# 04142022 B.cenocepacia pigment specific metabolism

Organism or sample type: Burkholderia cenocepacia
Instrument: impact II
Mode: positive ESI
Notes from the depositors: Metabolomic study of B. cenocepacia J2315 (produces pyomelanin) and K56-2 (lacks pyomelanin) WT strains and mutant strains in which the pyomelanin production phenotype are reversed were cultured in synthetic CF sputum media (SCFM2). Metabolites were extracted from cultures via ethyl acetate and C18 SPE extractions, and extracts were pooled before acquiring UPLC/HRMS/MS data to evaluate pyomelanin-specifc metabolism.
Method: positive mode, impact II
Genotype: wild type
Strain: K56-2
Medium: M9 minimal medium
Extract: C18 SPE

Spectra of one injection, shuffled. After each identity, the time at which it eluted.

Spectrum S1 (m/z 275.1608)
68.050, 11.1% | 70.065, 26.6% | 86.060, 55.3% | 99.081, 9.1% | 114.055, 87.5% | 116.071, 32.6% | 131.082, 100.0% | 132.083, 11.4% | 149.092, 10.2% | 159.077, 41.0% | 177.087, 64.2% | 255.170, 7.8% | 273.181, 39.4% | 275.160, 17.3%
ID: Ion C12H23N2O5+, likely [M+H]+ of C12H22N2O5; structure open. Class: Carboxylic acids and derivatives. (p = 0.95). tR 3.99 min.
Assigned peaks: 68.050: C4H6N+; 70.065: C4H8N+; 86.060: C4H8NO+; 99.081: C6H11O+; 114.055: C5H8NO2+; 116.071: C5H10NO2+; 131.082: C5H11N2O2+; 149.092: C5H13N2O3+; 159.077: C6H11N2O3+; 177.087: C6H13N2O4+ (loss of C6H10O); 275.160: C12H23N2O5+ (precursor)

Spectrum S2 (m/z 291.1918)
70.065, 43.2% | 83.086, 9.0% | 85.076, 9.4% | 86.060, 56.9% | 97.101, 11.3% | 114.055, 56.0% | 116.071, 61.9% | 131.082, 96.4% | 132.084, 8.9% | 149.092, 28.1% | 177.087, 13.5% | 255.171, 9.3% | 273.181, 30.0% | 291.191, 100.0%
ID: Ion C13H27N2O5+, likely [M+H]+ of C13H26N2O5; structure open. Class: Carboxylic acids and derivatives. (p = 0.97). tR 3.17 min.
Candidates for C13H26N2O5 [M+H]+, with the chance of each: CCCCCC(O)CC(=O)N(O)CCCC(N)C(=O)O (in silico), p=0.16; none of these, p=0.84
Assigned peaks: 70.065: C4H8N+; 83.086: C6H11+; 85.076: C4H9N2+; 86.060: C4H8NO+; 97.101: C7H13+; 114.055: C5H8NO2+; 116.071: C5H10NO2+; 131.082: C5H11N2O2+; 149.092: C5H13N2O3+; 177.087: C6H13N2O4+; 255.171: C13H23N2O3+ (loss of 2 H2O); 273.181: C13H25N2O4+ (loss of H2O); 291.191: C13H27N2O5+ (precursor)

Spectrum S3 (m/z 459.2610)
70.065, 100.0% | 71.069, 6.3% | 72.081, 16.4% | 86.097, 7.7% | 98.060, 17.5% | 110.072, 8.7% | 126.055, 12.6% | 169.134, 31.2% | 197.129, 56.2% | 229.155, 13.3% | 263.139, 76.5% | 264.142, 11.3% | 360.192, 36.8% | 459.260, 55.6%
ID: Ion C24H35N4O5+, likely [M+H]+ of C24H34N4O5; structure open. Class: Polypeptides. (p = 0.99). tR 3.92 min.
Candidates for C24H34N4O5 [M+H]+, with the chance of each: CC(C)C(N)C(=O)N1CCCC1C(=O)N1CCCC1C(=O)NC(Cc1ccccc1)C(=O)O (in silico), p=0.22; none of these, p=0.78
Assigned peaks: 70.065: C4H8N+; 72.081: C4H10N+; 86.097: C5H12N+; 98.060: C5H8NO+; 110.072: C5H8N3+; 126.055: C6H8NO2+; 169.134: C9H17N2O+; 197.129: C10H17N2O2+; 229.155: C11H21N2O3+; 263.139: C14H19N2O3+; 360.192: C19H26N3O4+ (loss of C5H9NO); 459.260: C24H35N4O5+ (precursor)

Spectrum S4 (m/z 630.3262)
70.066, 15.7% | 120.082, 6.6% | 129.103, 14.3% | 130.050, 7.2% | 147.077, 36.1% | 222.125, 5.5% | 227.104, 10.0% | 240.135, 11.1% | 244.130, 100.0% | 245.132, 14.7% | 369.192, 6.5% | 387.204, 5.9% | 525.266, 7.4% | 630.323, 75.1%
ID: Ion C30H44N7O8+, likely [M+H]+ of C30H43N7O8; structure open. Class: Polypeptides. (p = 0.98). tR 3.70 min.
Candidates for C30H43N7O8 [M+H]+, with the chance of each: NCCCCC(NC(=O)C1CCC(=O)N1)C(=O)NC(Cc1ccccc1)C(=O)N1CCCC1C(=O)NC(CCC(N)=O)C(=O)O (in silico), p=0.23; none of these, p=0.77
Assigned peaks: 70.066: C4H8N+; 120.082: C8H10N+; 129.103: C6H13N2O+; 130.050: C5H8NO3+; 147.077: C5H11N2O3+; 222.125: C11H16N3O2+; 240.135: C11H18N3O3+; 525.266: C23H37N6O8+; 630.323: C30H44N7O8+ (precursor)

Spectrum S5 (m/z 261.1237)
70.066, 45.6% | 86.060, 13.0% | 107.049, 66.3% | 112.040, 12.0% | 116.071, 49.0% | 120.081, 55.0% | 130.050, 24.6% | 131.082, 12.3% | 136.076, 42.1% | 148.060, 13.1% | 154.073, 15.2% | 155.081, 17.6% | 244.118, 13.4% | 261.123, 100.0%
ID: [M+H]+ of C14H16N2O3: cyclo(tyrosyl-prolyl), O=C1NC(Cc2ccc(O)cc2)C(=O)N2CCCC12, or an isomer much like it. (p = 0.93). tR 1.67 min.
Candidates for C14H16N2O3 [M+H]+, with the chance of each: cyclo(tyrosyl-prolyl), O=C1NC(Cc2ccc(O)cc2)C(=O)N2CCCC12, p=0.49; O=C1NC2CCCN(C2=O)C1Cc1ccc(O)cc1, p=0.04; none of these, p=0.47
Assigned peaks: 70.066: C4H8N+; 86.060: C4H8NO+; 107.049: C7H7O+; 112.040: C5H6NO2+; 116.071: C5H10NO2+; 120.081: C8H10N+; 130.050: C5H8NO3+; 131.082: C5H11N2O2+; 136.076: C8H10NO+; 155.081: C7H11N2O2+; 261.123: C14H17N2O3+ (precursor)

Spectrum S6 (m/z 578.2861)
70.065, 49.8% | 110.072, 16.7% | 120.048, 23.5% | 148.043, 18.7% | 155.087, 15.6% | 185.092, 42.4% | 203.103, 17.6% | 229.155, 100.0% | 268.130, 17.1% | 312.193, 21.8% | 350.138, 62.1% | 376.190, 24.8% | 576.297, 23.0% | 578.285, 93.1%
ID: Ion C24H44N5O9S+, likely [M+H]+ of C24H43N5O9S; structure open. Class: Polypeptides. (p = 0.97). tR 1.74 min.
Assigned peaks: 70.065: C4H8N+; 110.072: C5H8N3+; 120.048: C4H10NOS+; 148.043: C5H10NO2S+; 185.092: C8H13N2O3+; 203.103: C8H15N2O4+; 229.155: C11H21N2O3+; 268.130: C12H18N3O4+; 312.193: C15H26N3O4+; 350.138: C13H24N3O6S+; 376.190: C16H30N3O5S+; 578.285: C24H44N5O9S+ (precursor)

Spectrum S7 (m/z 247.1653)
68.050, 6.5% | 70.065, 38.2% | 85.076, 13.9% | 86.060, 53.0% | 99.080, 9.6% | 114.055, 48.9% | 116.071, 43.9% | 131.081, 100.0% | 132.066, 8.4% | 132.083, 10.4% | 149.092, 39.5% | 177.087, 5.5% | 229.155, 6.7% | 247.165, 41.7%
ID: Ion C11H23N2O4+, likely [M+H]+ of C11H22N2O4; structure open. Class: Carboxylic acids and derivatives. (p = 1.00). tR 1.61 min.
Candidates for C11H22N2O4 [M+H]+, with the chance of each: 2-amino-5-[hexanoyl(hydroxy)amino]pentanoic acid, CCCCCC(=O)N(O)CCCC(N)C(=O)O, p=0.19; none of these, p=0.81
Assigned peaks: 68.050: C4H6N+; 70.065: C4H8N+; 85.076: C4H9N2+; 86.060: C4H8NO+; 99.080: C6H11O+; 114.055: C5H8NO2+; 116.071: C5H10NO2+; 131.081: C5H11N2O2+; 132.066: C5H10NO3+; 149.092: C5H13N2O3+ (loss of C6H10O); 177.087: C6H13N2O4+ (loss of C5H10); 229.155: C11H21N2O3+ (loss of H2O); 247.165: C11H23N2O4+ (precursor)

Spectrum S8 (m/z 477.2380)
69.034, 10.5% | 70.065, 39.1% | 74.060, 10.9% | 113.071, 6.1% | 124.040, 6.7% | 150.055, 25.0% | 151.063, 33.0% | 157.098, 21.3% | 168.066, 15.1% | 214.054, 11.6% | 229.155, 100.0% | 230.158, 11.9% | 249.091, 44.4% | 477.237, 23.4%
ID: The ion is C20H37N4O7S+. Class: Polypeptides. (p = 0.97). tR 1.36 min.
Assigned peaks: 69.034: C4H5O+; 70.065: C4H8N+; 74.060: C3H8NO+; 113.071: C5H9N2O+; 124.040: C6H6NO2+; 150.055: C8H8NO2+; 157.098: C7H13N2O2+; 168.066: C8H10NO3+; 214.054: C9H12NO3S+; 229.155: C11H21N2O3+; 477.237: C20H37N4O7S+ (precursor)

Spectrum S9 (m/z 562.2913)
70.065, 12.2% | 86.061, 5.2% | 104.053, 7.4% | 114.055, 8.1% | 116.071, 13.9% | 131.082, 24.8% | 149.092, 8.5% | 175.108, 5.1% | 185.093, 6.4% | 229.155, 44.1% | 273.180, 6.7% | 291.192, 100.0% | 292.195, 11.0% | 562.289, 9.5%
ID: Ion C24H44N5O8S+, likely [M+H]+ of C24H43N5O8S; structure open. (p = 0.99). tR 4.18 min.
Assigned peaks: 70.065: C4H8N+; 86.061: C4H8NO+; 104.053: C4H10NS+; 114.055: C5H8NO2+; 116.071: C5H10NO2+; 131.082: C5H11N2O2+; 149.092: C5H13N2O3+; 175.108: C7H15N2O3+; 185.093: C8H13N2O3+; 229.155: C11H21N2O3+; 273.180: C13H25N2O4+; 562.289: C24H44N5O8S+ (precursor)

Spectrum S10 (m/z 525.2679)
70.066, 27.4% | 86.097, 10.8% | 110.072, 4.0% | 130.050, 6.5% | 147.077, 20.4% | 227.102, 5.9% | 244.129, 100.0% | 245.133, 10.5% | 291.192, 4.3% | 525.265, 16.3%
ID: Ion C23H37N6O8+, likely [M+H]+ of C23H36N6O8; structure open. Class: Polypeptides. (p = 0.92). tR 3.81 min.
Candidates for C23H36N6O8 [M+H]+, with the chance of each: CC(C)CC(NC(=O)CNC(=O)C1CCC(=O)N1)C(=O)N1CCCC1C(=O)NC(CCC(N)=O)C(=O)O (in silico), p=0.09; CCC(C)C(NC(=O)CNC(=O)C1CCC(=O)N1)C(=O)N1CCCC1C(=O)NC(CCC(N)=O)C(=O)O (in silico), p=0.04; none of these, p=0.87
Assigned peaks: 70.066: C4H8N+; 86.097: C5H12N+; 110.072: C5H8N3+; 130.050: C5H8NO3+; 147.077: C5H11N2O3+; 227.102: C10H15N2O4+; 244.129: C10H18N3O4+; 525.265: C23H37N6O8+ (precursor)

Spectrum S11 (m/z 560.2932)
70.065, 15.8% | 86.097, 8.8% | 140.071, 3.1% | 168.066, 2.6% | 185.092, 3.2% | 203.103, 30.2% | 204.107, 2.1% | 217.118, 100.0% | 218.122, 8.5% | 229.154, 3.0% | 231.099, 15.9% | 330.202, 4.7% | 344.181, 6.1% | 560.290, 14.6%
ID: Ion C24H42N5O10+, likely [M+H]+ of C24H41N5O10; structure open. Class: Polypeptides. (p = 0.98). tR 2.34 min.
Candidates for C24H41N5O10 [M+H]+, with the chance of each: CCC(C)C(NC(=O)C(CCC(=O)O)NC(=O)C(N)C(C)O)C(=O)N1CCCC1C(=O)NC(C(=O)O)C(C)O (in silico), p=0.12; CC(C)CC(NC(=O)C(CCC(=O)O)NC(=O)C(N)C(C)O)C(=O)N1CCCC1C(=O)NC(C(=O)O)C(C)O (in silico), p=0.07; none of these, p=0.81
Assigned peaks: 70.065: C4H8N+; 86.097: C5H12N+; 203.103: C8H15N2O4+; 217.118: C9H17N2O4+; 231.099: C9H15N2O5+; 330.202: C15H28N3O5+; 344.181: C15H26N3O6+; 560.290: C24H42N5O10+ (precursor)

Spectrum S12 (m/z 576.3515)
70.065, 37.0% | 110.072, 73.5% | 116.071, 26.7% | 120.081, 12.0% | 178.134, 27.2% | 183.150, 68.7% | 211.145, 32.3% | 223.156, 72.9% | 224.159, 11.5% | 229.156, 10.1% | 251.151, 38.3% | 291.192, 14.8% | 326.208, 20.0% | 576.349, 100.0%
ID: Ion C28H46N7O6+, likely [M+H]+ of C28H45N7O6; structure open. Class: Polypeptides. (p = 0.98). tR 4.00 min.
Candidates for C28H45N7O6 [M+H]+, with the chance of each: CC(C)CC(NC(=O)C1CCCN1C(=O)C(CC(C)C)NC(=O)C(N)Cc1cnc[nH]1)C(=O)N1CCCC1C(=O)O, p=0.30; CC(C)CC(N)C(=O)NC(Cc1cnc[nH]1)C(=O)N1CCCC1C(=O)NC(CC(C)C)C(=O)N1CCCC1C(=O)O (in silico), p=0.04; none of these, p=0.66
Assigned peaks: 70.065: C4H8N+; 110.072: C5H8N3+; 116.071: C5H10NO2+; 120.081: C8H10N+; 178.134: C10H16N3+; 183.150: C10H19N2O+; 211.145: C11H19N2O2+; 229.156: C11H21N2O3+; 576.349: C28H46N7O6+ (precursor)

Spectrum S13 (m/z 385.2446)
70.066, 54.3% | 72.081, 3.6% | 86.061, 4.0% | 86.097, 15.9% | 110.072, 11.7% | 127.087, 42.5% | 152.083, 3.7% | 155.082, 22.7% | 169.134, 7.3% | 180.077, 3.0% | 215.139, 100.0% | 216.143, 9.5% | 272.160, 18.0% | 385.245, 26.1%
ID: Ion C18H33N4O5+, likely [M+H]+ of C18H32N4O5; structure open. Class: Polypeptides. (p = 1.00). tR 2.49 min.
Candidates for C18H32N4O5 [M+H]+, with the chance of each: CC(C)CC(N)C(=O)NCC(=O)N1CCCC1C(=O)NC(C(=O)O)C(C)C (in silico), p=0.11; CCC(C)C(N)C(=O)NCC(=O)N1CCCC1C(=O)NC(C(=O)O)C(C)C (in silico), p=0.09; none of these, p=0.80
Assigned peaks: 70.066: C4H8N+; 86.061: C4H8NO+; 86.097: C5H12N+; 110.072: C5H8N3+; 127.087: C6H11N2O+; 155.082: C7H11N2O2+; 169.134: C9H17N2O+; 215.139: C10H19N2O3+; 272.160: C12H22N3O4+; 385.245: C18H33N4O5+ (precursor)

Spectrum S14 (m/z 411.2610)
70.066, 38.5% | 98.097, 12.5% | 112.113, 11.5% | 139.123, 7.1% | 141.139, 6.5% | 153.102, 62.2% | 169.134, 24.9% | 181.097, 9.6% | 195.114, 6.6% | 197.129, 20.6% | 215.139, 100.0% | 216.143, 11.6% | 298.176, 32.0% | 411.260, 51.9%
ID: Ion C20H35N4O5+, likely [M+H]+ of C20H34N4O5; structure open. Class: Polypeptides. (p = 0.97). tR 3.90 min.
Assigned peaks: 70.066: C4H8N+; 98.097: C6H12N+; 112.113: C7H14N+; 139.123: C8H15N2+; 141.139: C8H17N2+; 153.102: C8H13N2O+; 169.134: C9H17N2O+; 181.097: C9H13N2O2+; 195.114: C10H15N2O2+; 197.129: C10H17N2O2+; 215.139: C10H19N2O3+; 298.176: C14H24N3O4+; 411.260: C20H35N4O5+ (precursor)

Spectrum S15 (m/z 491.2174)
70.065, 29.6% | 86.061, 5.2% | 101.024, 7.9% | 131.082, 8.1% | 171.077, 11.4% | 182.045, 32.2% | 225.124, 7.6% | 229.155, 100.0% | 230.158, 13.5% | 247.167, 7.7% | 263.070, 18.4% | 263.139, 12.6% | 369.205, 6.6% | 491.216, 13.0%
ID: Ion C20H35N4O8S+, likely [M+H]+ of C20H34N4O8S; structure open. (p = 0.95). tR 1.31 min.
Assigned peaks: 70.065: C4H8N+; 86.061: C4H8NO+; 101.024: C4H5O3+; 131.082: C5H11N2O2+; 171.077: C7H11N2O3+; 182.045: C8H8NO4+; 225.124: C11H17N2O3+; 229.155: C11H21N2O3+; 247.167: C11H23N2O4+; 263.139: C14H19N2O3+; 491.216: C20H35N4O8S+ (precursor)

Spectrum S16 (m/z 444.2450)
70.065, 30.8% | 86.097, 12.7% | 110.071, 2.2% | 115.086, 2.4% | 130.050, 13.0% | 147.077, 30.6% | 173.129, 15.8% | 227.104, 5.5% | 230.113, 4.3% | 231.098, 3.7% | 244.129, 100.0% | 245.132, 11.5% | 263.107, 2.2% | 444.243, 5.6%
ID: Ion C19H34N5O7+, likely [M+H]+ of C19H33N5O7; structure open. (p = 0.97). tR 1.16 min.
Candidates for C19H33N5O7 [M+H]+, with the chance of each: CCC(C)C(NC(=O)C(N)CO)C(=O)N1CCCC1C(=O)NC(CCC(N)=O)C(=O)O (in silico), p=0.13; CC(C)CC(NC(=O)C(N)CO)C(=O)N1CCCC1C(=O)NC(CCC(N)=O)C(=O)O (in silico), p=0.06; none of these, p=0.81
Assigned peaks: 70.065: C4H8N+; 86.097: C5H12N+; 130.050: C5H8NO3+; 147.077: C5H11N2O3+; 173.129: C8H17N2O2+; 227.104: C10H15N2O4+; 230.113: C9H16N3O4+; 244.129: C10H18N3O4+; 444.243: C19H34N5O7+ (precursor)
